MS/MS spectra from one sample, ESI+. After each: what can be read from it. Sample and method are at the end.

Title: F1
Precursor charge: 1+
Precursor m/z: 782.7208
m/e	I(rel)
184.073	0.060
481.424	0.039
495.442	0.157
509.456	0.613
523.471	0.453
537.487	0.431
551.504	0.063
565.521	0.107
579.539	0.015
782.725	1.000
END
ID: [M+NH4]+ of TG 45:0, C48H92O6 (rule-based lipid annotation). Only the total of carbons and double bonds is known. Elutes at 10.2 min.
Annotated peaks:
481.424: C30H57O4+
495.442: C31H59O4+
509.456: C32H61O4+
523.471: C33H63O4+
537.487: C34H65O4+
551.504: C35H67O4+
565.521: C36H69O4+
782.725: precursor

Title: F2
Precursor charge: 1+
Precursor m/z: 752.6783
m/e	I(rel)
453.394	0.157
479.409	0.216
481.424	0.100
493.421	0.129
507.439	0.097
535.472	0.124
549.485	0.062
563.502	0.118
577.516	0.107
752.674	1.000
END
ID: triacylglycerol; TG 43:1; C46H86O6; [M+NH4]+. Elutes at 9.7 min.
Annotated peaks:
453.394: C28H53O4+
479.409: C30H55O4+
481.424: C30H57O4+
507.439: C32H59O4+
535.472: C34H63O4+
549.485: C35H65O4+
563.502: C36H67O4+
752.674: precursor

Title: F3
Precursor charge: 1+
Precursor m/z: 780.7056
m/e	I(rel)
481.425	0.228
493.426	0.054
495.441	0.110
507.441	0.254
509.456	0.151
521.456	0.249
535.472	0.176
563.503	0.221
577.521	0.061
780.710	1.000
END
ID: Level 3: TG 45:1 | C48H90O6 | [M+NH4]+. Elutes at 10.0 min.
Annotated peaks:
481.425: C30H57O4+
493.426: C31H57O4+
495.441: C31H59O4+
507.441: C32H59O4+
509.456: C32H61O4+
521.456: C33H61O4+
535.472: C34H63O4+
563.503: C36H67O4+
577.521: C37H69O4+
780.710: precursor

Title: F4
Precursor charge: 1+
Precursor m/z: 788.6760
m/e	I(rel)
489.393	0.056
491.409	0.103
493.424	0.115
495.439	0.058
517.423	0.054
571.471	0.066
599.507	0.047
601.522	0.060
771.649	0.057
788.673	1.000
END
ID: triacylglycerol; TG 46:4; C49H86O6; [M+NH4]+. Elutes at 9.5 min.
Annotated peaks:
489.393: C31H53O4+
491.409: C31H55O4+
493.424: C31H57O4+
495.439: C31H59O4+
517.423: C33H57O4+
571.471: C37H63O4+
599.507: C39H67O4+
601.522: C39H69O4+
771.649: C49H87O6+ (loss of NH3)
788.673: precursor

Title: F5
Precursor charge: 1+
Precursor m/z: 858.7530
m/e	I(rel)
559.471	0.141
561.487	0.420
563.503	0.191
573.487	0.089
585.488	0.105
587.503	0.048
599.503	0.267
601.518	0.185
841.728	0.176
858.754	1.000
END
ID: [M+NH4]+ of TG 51:4, C54H96O6 (rule-based lipid annotation). Elutes at 10.2 min.
Annotated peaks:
559.471: C36H63O4+
561.487: C36H65O4+
563.503: C36H67O4+
573.487: C37H65O4+
585.488: C38H65O4+
587.503: C38H67O4+
599.503: C39H67O4+
601.518: C39H69O4+
841.728: C54H97O6+ (loss of NH3)
858.754: precursor

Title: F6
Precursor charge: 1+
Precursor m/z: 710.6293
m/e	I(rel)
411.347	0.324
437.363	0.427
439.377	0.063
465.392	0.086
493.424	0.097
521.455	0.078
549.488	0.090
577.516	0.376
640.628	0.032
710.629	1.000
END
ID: Level 3: TG 40:1 | C43H80O6 | [M+NH4]+. Elutes at 9.3 min.
Annotated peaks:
411.347: C25H47O4+
437.363: C27H49O4+
439.377: C27H51O4+
465.392: C29H53O4+
493.424: C31H57O4+
521.455: C33H61O4+
549.488: C35H65O4+
640.628: C40H82NO4+ (loss of C3H2O2)
710.629: precursor

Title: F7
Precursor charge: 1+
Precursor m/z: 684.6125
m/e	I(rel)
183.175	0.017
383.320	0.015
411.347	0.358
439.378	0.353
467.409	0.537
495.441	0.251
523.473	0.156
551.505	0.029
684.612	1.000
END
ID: Level 3: TG 38:0 | C41H78O6 | [M+NH4]+. Elutes at 9.2 min.
Annotated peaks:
411.347: C25H47O4+
439.378: C27H51O4+
467.409: C29H55O4+
495.441: C31H59O4+
523.473: C33H63O4+
551.505: C35H67O4+
684.612: precursor

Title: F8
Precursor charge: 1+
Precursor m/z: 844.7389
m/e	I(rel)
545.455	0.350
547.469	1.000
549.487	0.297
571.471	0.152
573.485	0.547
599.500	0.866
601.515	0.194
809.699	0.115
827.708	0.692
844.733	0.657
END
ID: [M+NH4]+ of TG 50:4, C53H94O6 (rule-based lipid annotation). Elutes at 10.0 min.
Annotated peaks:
545.455: C35H61O4+
549.487: C35H65O4+
571.471: C37H63O4+
573.485: C37H65O4+
809.699: C53H93O5+ (loss of H2O + NH3)
827.708: C53H95O6+ (loss of NH3)
844.733: precursor

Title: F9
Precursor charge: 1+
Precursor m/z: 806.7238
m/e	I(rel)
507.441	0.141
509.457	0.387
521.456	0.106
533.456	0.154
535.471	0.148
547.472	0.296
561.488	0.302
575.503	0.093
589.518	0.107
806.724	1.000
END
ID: [M+NH4]+ of TG 47:2, C50H92O6 (rule-based lipid annotation). Elutes at 10.1 min.
Annotated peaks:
507.441: C32H59O4+
509.457: C32H61O4+
521.456: C33H61O4+
533.456: C34H61O4+
535.471: C34H63O4+
547.472: C35H63O4+
561.488: C36H65O4+
575.503: C37H67O4+
589.518: C38H69O4+
806.724: precursor

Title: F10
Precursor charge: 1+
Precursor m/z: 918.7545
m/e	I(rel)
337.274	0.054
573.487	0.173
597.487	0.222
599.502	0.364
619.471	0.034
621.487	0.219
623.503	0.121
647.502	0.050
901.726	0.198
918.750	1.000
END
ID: triacylglycerol; TG 56:9; C59H96O6; [M+NH4]+. Elutes at 9.9 min.
Annotated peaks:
337.274: C21H37O3+
573.487: C37H65O4+
597.487: C39H65O4+
599.502: C39H67O4+
619.471: C41H63O4+
621.487: C41H65O4+
623.503: C41H67O4+
647.502: C43H67O4+
901.726: C59H97O6+ (loss of NH3)
918.750: precursor

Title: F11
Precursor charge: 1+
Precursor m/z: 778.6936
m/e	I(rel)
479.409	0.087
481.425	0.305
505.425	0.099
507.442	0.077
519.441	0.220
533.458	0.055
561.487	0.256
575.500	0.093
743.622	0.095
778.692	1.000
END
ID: Lipid: TG 45:2 (C48H88O6, [M+NH4]+). Elutes at 9.8 min.
Annotated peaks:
479.409: C30H55O4+
481.425: C30H57O4+
505.425: C32H57O4+
507.442: C32H59O4+
519.441: C33H59O4+
533.458: C34H61O4+
561.487: C36H65O4+
778.692: precursor

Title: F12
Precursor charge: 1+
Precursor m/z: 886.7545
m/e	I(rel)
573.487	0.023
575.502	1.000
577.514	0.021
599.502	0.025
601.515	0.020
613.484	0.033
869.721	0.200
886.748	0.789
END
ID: Tentative composition C55H100NO7+. Elutes at 9.8 min.
Annotated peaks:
575.502: C37H67O4+
869.721: C55H97O7+ (loss of NH3)
886.748: precursor

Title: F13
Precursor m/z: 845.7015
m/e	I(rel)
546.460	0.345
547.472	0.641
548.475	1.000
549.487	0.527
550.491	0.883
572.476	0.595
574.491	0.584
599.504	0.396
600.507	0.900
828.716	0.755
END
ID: No confident match or formula. Elutes at 10.1 min.

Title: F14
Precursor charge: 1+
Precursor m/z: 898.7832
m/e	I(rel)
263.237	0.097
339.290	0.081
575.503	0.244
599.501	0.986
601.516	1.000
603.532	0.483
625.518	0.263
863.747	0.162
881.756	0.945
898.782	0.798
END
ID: [M+NH4]+ of TG 54:5, C57H100O6 (rule-based lipid annotation). Elutes at 10.3 min.
Annotated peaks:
263.237: C18H31O+
339.290: C21H39O3+
575.503: C37H67O4+
599.501: C39H67O4+
601.516: C39H69O4+
625.518: C41H69O4+
863.747: C57H99O5+ (loss of H2O + NH3)
881.756: C57H101O6+ (loss of NH3)
898.782: precursor

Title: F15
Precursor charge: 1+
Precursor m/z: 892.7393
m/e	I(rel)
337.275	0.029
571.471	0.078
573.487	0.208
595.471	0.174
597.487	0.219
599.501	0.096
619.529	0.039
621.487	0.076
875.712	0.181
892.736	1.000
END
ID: Level 3: TG 54:8 | C57H94O6 | [M+NH4]+. Elutes at 9.8 min.
Annotated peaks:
337.275: C21H37O3+
571.471: C37H63O4+
573.487: C37H65O4+
595.471: C39H63O4+
597.487: C39H65O4+
599.501: C39H67O4+
619.529: C39H71O5+
621.487: C41H65O4+
875.712: C57H95O6+ (loss of NH3)
892.736: precursor

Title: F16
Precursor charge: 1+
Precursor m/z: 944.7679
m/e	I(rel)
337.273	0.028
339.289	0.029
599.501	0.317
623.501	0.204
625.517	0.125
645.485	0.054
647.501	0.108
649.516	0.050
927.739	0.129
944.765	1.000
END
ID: Lipid: TG 58:10 (C61H98O6, [M+NH4]+). Elutes at 10.0 min.
Annotated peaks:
337.273: C21H37O3+
339.289: C21H39O3+
599.501: C39H67O4+
623.501: C41H67O4+
625.517: C41H69O4+
645.485: C43H65O4+
647.501: C43H67O4+
649.516: C43H69O4+
927.739: C61H99O6+ (loss of NH3)
944.765: precursor

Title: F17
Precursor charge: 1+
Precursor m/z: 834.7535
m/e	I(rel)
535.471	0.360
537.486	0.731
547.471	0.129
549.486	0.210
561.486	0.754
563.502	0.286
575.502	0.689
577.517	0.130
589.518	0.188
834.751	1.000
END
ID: [M+NH4]+ of TG 49:2, C52H96O6 (rule-based lipid annotation). Elutes at 10.3 min.
Annotated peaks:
535.471: C34H63O4+
537.486: C34H65O4+
547.471: C35H63O4+
549.486: C35H65O4+
561.486: C36H65O4+
563.502: C36H67O4+
575.502: C37H67O4+
577.517: C37H69O4+
589.518: C38H69O4+
834.751: precursor

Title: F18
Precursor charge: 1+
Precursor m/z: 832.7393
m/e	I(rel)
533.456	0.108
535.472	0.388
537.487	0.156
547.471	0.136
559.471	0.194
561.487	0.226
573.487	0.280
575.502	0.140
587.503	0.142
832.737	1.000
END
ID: [M+NH4]+ of TG 49:3, C52H94O6 (rule-based lipid annotation). Elutes at 10.1 min.
Annotated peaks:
533.456: C34H61O4+
535.472: C34H63O4+
537.487: C34H65O4+
547.471: C35H63O4+
559.471: C36H63O4+
561.487: C36H65O4+
573.487: C37H65O4+
575.502: C37H67O4+
587.503: C38H67O4+
832.737: precursor

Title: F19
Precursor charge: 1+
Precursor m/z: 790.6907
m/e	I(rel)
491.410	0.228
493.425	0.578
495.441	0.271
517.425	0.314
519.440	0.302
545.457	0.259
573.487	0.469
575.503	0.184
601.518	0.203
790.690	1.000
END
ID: triacylglycerol; TG 46:3; C49H88O6; [M+NH4]+. Only the total of carbons and double bonds is known. Elutes at 9.7 min.
Annotated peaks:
491.410: C31H55O4+
493.425: C31H57O4+
495.441: C31H59O4+
517.425: C33H57O4+
519.440: C33H59O4+
545.457: C35H61O4+
573.487: C37H65O4+
575.503: C37H67O4+
601.518: C39H69O4+
790.690: precursor

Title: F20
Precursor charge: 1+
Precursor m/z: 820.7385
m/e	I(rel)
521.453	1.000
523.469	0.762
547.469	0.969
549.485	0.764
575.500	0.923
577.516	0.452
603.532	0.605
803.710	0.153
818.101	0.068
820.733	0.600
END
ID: Level 3: TG 48:2 | C51H94O6 | [M+NH4]+. Elutes at 10.1 min.
Annotated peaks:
577.516: C37H69O4+
603.532: C39H71O4+
803.710: C51H95O6+ (loss of NH3)
820.733: precursor

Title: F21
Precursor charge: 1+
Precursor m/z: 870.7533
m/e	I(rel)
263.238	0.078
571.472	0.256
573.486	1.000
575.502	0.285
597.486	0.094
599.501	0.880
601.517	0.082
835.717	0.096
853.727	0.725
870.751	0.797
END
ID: triacylglycerol; TG 52:5; C55H96O6; [M+NH4]+. Elutes at 10.0 min.
Annotated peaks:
263.238: C18H31O+
571.472: C37H63O4+
573.486: C37H65O4+
575.502: C37H67O4+
597.486: C39H65O4+
599.501: C39H67O4+
601.517: C39H69O4+
835.717: C55H95O5+ (loss of H2O + NH3)
853.727: C55H97O6+ (loss of NH3)
870.751: precursor

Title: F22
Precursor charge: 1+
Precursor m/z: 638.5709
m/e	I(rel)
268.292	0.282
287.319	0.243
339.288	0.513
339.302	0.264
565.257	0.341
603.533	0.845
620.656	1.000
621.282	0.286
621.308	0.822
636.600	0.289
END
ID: Fragments are those of a diacylglycerol. Mass fits DG 18:1_18:1, C39H72O5, as [M+NH4]+. Elutes at 9.3 min.
Annotated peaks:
339.288: C21H39O3+
603.533: C39H71O4+ (loss of H2O + NH3)

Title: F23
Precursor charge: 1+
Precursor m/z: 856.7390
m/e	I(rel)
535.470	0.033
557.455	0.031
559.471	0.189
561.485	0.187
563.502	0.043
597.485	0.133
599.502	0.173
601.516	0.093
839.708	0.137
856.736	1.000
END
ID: [M+NH4]+ of TG 51:5, C54H94O6 (rule-based lipid annotation). Elutes at 10.0 min.
Annotated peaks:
535.470: C34H63O4+
557.455: C36H61O4+
559.471: C36H63O4+
561.485: C36H65O4+
563.502: C36H67O4+
597.485: C39H65O4+
599.502: C39H67O4+
601.516: C39H69O4+
856.736: precursor

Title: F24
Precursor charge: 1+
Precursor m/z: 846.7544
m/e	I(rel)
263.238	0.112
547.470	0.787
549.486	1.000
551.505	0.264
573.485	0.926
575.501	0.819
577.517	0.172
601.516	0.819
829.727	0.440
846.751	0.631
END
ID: triacylglycerol; TG 50:3; C53H96O6; [M+NH4]+. Elutes at 10.2 min.
Annotated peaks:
263.238: C18H31O+
547.470: C35H63O4+
549.486: C35H65O4+
551.505: C35H67O4+
573.485: C37H65O4+
575.501: C37H67O4+
577.517: C37H69O4+
601.516: C39H69O4+
829.727: C53H97O6+ (loss of NH3)
846.751: precursor

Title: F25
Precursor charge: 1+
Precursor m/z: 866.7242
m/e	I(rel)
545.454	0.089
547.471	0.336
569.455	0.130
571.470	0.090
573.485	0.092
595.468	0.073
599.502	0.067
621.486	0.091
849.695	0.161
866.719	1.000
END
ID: triacylglycerol; TG 52:7; C55H92O6; [M+NH4]+. Elutes at 9.7 min.
Annotated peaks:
545.454: C35H61O4+
547.471: C35H63O4+
569.455: C37H61O4+
571.470: C37H63O4+
573.485: C37H65O4+
599.502: C39H67O4+
621.486: C41H65O4+
849.695: C55H93O6+ (loss of NH3)
866.719: precursor

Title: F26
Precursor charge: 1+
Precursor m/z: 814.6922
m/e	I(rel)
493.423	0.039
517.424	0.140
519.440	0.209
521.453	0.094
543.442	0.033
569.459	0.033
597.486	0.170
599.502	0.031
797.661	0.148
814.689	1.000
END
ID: Level 3: TG 48:5 | C51H88O6 | [M+NH4]+. Elutes at 9.6 min.
Annotated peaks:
493.423: C31H57O4+
517.424: C33H57O4+
519.440: C33H59O4+
543.442: C35H59O4+
569.459: C37H61O4+
597.486: C39H65O4+
599.502: C39H67O4+
814.689: precursor

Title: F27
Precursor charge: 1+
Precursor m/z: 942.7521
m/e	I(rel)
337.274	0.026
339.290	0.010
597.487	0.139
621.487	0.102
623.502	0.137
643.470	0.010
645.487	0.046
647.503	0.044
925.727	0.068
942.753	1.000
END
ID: [M+NH4]+ of TG 58:11, C61H96O6 (rule-based lipid annotation). Elutes at 9.8 min.
Annotated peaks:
337.274: C21H37O3+
339.290: C21H39O3+
597.487: C39H65O4+
621.487: C41H65O4+
623.502: C41H67O4+
643.470: C43H63O4+
645.487: C43H65O4+
647.503: C43H67O4+
925.727: C61H97O6+ (loss of NH3)
942.753: precursor

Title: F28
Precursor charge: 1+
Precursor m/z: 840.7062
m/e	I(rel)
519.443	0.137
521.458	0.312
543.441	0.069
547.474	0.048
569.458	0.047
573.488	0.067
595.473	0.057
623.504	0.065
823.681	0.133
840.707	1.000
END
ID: Level 3: TG 50:6 | C53H90O6 | [M+NH4]+. Elutes at 9.7 min.
Annotated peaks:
519.443: C33H59O4+
521.458: C33H61O4+
543.441: C35H59O4+
547.474: C35H63O4+
569.458: C37H61O4+
573.488: C37H65O4+
595.473: C39H63O4+
623.504: C41H67O4+
823.681: C53H91O6+ (loss of NH3)
840.707: precursor

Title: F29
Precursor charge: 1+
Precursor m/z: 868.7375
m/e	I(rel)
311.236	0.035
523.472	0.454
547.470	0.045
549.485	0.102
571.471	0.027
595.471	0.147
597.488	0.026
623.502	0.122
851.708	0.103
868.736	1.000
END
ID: Level 3: TG 52:6 | C55H94O6 | [M+NH4]+. Sum composition; the individual chains are not resolved. Elutes at 10.1 min.
Annotated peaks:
311.236: C22H31O+
523.472: C33H63O4+
547.470: C35H63O4+
571.471: C37H63O4+
595.471: C39H63O4+
597.488: C39H65O4+
623.502: C41H67O4+
868.736: precursor

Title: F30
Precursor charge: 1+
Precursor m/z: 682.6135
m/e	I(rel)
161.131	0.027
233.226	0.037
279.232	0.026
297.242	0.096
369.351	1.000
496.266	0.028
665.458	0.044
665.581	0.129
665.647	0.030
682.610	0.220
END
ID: Lipid CE 18:2;O (C45H76O3, [M+NH4]+); chains and positions are not fixed. Elutes at 9.7 min.
Annotated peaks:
297.242: C18H33O3+
369.351: C27H45+
682.610: precursor

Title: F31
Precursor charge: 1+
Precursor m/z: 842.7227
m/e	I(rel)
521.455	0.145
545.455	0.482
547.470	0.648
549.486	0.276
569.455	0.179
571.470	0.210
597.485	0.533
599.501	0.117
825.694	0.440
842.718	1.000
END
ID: Lipid: TG 50:5 (C53H92O6, [M+NH4]+). Elutes at 9.9 min.
Annotated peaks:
521.455: C33H61O4+
545.455: C35H61O4+
547.470: C35H63O4+
549.486: C35H65O4+
569.455: C37H61O4+
571.470: C37H63O4+
597.485: C39H65O4+
599.501: C39H67O4+
825.694: C53H93O6+ (loss of NH3)
842.718: precursor

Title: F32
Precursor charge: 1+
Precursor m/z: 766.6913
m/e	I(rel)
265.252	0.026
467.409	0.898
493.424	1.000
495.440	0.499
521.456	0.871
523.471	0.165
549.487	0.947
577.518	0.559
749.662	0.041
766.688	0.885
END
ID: [M+NH4]+ of TG 44:1, C47H88O6 (rule-based lipid annotation). Elutes at 9.8 min.
Annotated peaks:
467.409: C29H55O4+
493.424: C31H57O4+
495.440: C31H59O4+
521.456: C33H61O4+
523.471: C33H63O4+
549.487: C35H65O4+
577.518: C37H69O4+
749.662: C47H89O6+ (loss of NH3)
766.688: precursor

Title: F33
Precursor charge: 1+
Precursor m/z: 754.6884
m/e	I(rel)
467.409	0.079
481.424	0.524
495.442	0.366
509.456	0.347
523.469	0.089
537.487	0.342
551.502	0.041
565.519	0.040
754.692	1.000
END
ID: Level 3: TG 43:0 | C46H88O6 | [M+NH4]+. Elutes at 9.9 min.
Annotated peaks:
467.409: C29H55O4+
481.424: C30H57O4+
495.442: C31H59O4+
509.456: C32H61O4+
537.487: C34H65O4+
551.502: C35H67O4+
565.519: C36H69O4+
754.692: precursor

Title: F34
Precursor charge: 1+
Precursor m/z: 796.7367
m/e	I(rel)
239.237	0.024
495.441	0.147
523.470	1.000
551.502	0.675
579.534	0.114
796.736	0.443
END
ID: Level 3: TG 46:0 | C49H94O6 | [M+NH4]+. Elutes at 10.4 min.
Annotated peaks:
495.441: C31H59O4+
523.470: C33H63O4+
551.502: C35H67O4+
579.534: C37H71O4+
796.736: precursor

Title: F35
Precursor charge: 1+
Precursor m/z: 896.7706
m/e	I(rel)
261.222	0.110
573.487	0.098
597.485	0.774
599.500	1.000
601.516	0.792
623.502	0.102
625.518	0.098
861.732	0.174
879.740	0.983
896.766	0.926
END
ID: Level 3: TG 54:6 | C57H98O6 | [M+NH4]+. Elutes at 10.1 min.
Annotated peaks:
261.222: C18H29O+
573.487: C37H65O4+
597.485: C39H65O4+
599.500: C39H67O4+
623.502: C41H67O4+
625.518: C41H69O4+
861.732: C57H97O5+ (loss of H2O + NH3)
879.740: C57H99O6+ (loss of NH3)
896.766: precursor

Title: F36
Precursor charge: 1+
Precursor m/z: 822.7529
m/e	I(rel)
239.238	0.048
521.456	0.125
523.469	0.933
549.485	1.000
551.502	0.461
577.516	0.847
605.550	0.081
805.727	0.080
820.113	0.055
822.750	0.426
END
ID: Level 3: TG 48:1 | C51H96O6 | [M+NH4]+. Elutes at 10.4 min.
Annotated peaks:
239.238: C16H31O+
521.456: C33H61O4+
551.502: C35H67O4+
605.550: C39H73O4+
805.727: C51H97O6+ (loss of NH3)
822.750: precursor

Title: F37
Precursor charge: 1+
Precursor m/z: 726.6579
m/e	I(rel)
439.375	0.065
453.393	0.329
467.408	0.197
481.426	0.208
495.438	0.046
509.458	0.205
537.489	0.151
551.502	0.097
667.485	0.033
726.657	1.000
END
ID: Level 3: TG 41:0 | C44H84O6 | [M+NH4]+. Elutes at 9.7 min.
Annotated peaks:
453.393: C28H53O4+
467.408: C29H55O4+
481.426: C30H57O4+
495.438: C31H59O4+
509.458: C32H61O4+
537.489: C34H65O4+
551.502: C35H67O4+
726.657: precursor

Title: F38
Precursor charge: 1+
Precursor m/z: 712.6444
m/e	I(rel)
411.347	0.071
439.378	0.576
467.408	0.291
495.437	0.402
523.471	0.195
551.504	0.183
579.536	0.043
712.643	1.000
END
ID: Level 3: TG 40:0 | C43H82O6 | [M+NH4]+. Elutes at 9.5 min.
Annotated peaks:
411.347: C25H47O4+
439.378: C27H51O4+
467.408: C29H55O4+
523.471: C33H63O4+
551.504: C35H67O4+
579.536: C37H71O4+
712.643: precursor

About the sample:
Organism: Homo sapiens
Sample metadata: material: fasted plasma; clinical group: healthy control; method: positive mode QTOF
Title: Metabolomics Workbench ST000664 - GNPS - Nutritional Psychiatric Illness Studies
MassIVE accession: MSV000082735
